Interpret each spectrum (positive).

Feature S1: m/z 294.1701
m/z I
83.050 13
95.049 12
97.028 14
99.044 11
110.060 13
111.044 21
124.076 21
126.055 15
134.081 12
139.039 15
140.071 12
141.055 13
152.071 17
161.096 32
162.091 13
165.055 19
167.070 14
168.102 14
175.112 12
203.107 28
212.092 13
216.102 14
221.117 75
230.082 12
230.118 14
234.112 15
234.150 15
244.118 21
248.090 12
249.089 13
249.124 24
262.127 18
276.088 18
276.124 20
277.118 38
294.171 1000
Composition C16H24NO4+; not identified further. (p = 0.93). Retention time: 90 s.
Fragment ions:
83.050 C5H7O+
95.049 C6H7O+
97.028 C5H5O2+
99.044 C5H7O2+
110.060 C6H8NO+
111.044 C6H7O2+
124.076 C7H10NO+
126.055 C6H8NO2+
134.081 C5H12NO3+
139.039 C7H7O3+
140.071 C7H10NO2+
141.055 C7H9O3+
152.071 C8H10NO2+
161.096 C11H13O+
162.091 C10H12NO+
165.055 C9H9O3+
167.070 C9H11O3+
168.102 C9H14NO2+
175.112 C12H15O+
203.107 C13H15O2+ (C3H9NO2 lost)
212.092 C10H14NO4+ (C6H10 lost)
216.102 C13H14NO2+ (C3H10O2 lost)
221.117 C13H17O3+ (C3H7NO lost)
230.118 C14H16NO2+ (C2H8O2 lost)
234.112 C13H16NO3+ (C3H8O lost)
234.150 C14H20NO2+ (C2H4O2 lost)
294.171 C16H24NO4+ precursor

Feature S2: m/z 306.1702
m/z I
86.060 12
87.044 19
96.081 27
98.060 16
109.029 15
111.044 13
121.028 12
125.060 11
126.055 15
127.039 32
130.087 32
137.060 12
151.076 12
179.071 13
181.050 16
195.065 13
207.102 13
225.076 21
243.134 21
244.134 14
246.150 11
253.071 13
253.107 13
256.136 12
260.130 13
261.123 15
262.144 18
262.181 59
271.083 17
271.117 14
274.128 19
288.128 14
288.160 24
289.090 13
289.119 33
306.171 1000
Composition C17H24NO4+; not identified further. (p = 0.98). Retention time: 91 s.
Fragment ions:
86.060 C4H8NO+
87.044 C4H7O2+
96.081 C6H10N+
98.060 C5H8NO+
109.029 C6H5O2+
111.044 C6H7O2+
121.028 C7H5O2+
125.060 C7H9O2+
126.055 C6H8NO2+
127.039 C6H7O3+
130.087 C6H12NO2+
137.060 C8H9O2+
151.076 C9H11O2+
179.071 C10H11O3+
181.050 C9H9O4+
195.065 C10H11O4+
207.102 C12H15O3+ (C5H9NO lost)
244.134 C15H18NO2+ (C2H6O2 lost)
246.150 C15H20NO2+ (C2H4O2 lost)
262.144 C15H20NO3+ (C2H4O lost)
262.181 C16H24NO2+ (CO2 lost)
288.160 C17H22NO3+ (H2O lost)
306.171 C17H24NO4+ precursor

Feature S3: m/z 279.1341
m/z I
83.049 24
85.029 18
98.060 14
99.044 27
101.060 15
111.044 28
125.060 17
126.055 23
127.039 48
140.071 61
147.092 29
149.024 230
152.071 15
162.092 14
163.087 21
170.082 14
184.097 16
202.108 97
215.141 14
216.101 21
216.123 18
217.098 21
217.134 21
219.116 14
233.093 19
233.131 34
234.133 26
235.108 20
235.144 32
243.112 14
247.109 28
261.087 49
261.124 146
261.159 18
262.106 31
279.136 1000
Composition C14H19N2O4+; not identified further. (p = 0.94). Retention time: 92 s.
Fragment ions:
83.049 C5H7O+
85.029 C4H5O2+
98.060 C5H8NO+
99.044 C5H7O2+
101.060 C5H9O2+
111.044 C6H7O2+
125.060 C7H9O2+
126.055 C6H8NO2+
127.039 C6H7O3+
140.071 C7H10NO2+
147.092 C9H11N2+
149.024 C8H5O3+
152.071 C8H10NO2+
162.092 C10H12NO+
163.087 C9H11N2O+
170.082 C8H12NO3+
184.097 C9H14NO3+ (C5H5NO lost)
202.108 C9H16NO4+ (C5H3N lost)
216.101 C13H14NO2+ (CH5NO2 lost)
217.098 C12H13N2O2+ (C2H6O2 lost)
217.134 C13H17N2O+ (CH2O3 lost)
233.093 C12H13N2O3+ (C2H6O lost)
235.108 C12H15N2O3+ (C2H4O lost)
235.144 C13H19N2O2+ (CO2 lost)
247.109 C13H15N2O3+ (CH4O lost)
261.124 C14H17N2O3+ (H2O lost)
279.136 C14H19N2O4+ precursor

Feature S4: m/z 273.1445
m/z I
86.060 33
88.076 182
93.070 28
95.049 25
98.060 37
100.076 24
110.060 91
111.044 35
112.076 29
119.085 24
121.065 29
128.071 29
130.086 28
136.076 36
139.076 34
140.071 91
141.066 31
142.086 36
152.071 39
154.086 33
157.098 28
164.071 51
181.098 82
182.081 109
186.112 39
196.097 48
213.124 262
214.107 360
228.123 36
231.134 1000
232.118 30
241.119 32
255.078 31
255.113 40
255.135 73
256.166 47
Composition C12H21N2O5+; not identified further. (p = 0.99). Retention time: 94 s.
Fragment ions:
88.076 C4H10NO+
110.060 C6H8NO+
140.071 C7H10NO2+
164.071 C9H10NO2+
182.081 C9H12NO3+ (C3H9NO2 lost)
196.097 C10H14NO3+ (C2H7NO2 lost)
213.124 C10H17N2O3+ (C2H4O2 lost)
214.107 C10H16NO4+ (C2H5NO lost)
231.134 C10H19N2O4+ (C2H2O lost)

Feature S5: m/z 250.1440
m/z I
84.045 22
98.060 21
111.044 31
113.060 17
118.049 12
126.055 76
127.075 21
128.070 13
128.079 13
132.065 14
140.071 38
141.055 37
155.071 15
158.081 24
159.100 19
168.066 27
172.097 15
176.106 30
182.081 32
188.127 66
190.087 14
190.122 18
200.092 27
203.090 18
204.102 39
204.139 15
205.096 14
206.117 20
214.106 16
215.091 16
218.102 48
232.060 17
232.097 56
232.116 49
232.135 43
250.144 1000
Composition C14H20NO3+; not identified further. (p = 0.97). Retention time: 96 s.
Fragment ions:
84.045 C4H6NO+
98.060 C5H8NO+
111.044 C6H7O2+
113.060 C6H9O2+
118.049 C4H8NO3+
126.055 C6H8NO2+
127.075 C7H11O2+
128.070 C6H10NO2+
132.065 C5H10NO3+
140.071 C7H10NO2+
141.055 C7H9O3+
155.071 C8H11O3+ (C6H9N lost)
158.081 C7H12NO3+ (C7H8 lost)
168.066 C8H10NO3+ (C6H10 lost)
172.097 C8H14NO3+ (C6H6 lost)
176.106 C11H14NO+ (C3H6O2 lost)
182.081 C9H12NO3+ (C5H8 lost)
190.087 C11H12NO2+ (C3H8O lost)
190.122 C12H16NO+ (C2H4O2 lost)
204.102 C12H14NO2+ (C2H6O lost)
204.139 C13H18NO+ (CH2O2 lost)
206.117 C12H16NO2+ (C2H4O lost)
250.144 C14H20NO3+ precursor

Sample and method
Source given for the study: Ocean Environmental Samples
Acquired on: Q Exactive
Method: Q Exactive
Title: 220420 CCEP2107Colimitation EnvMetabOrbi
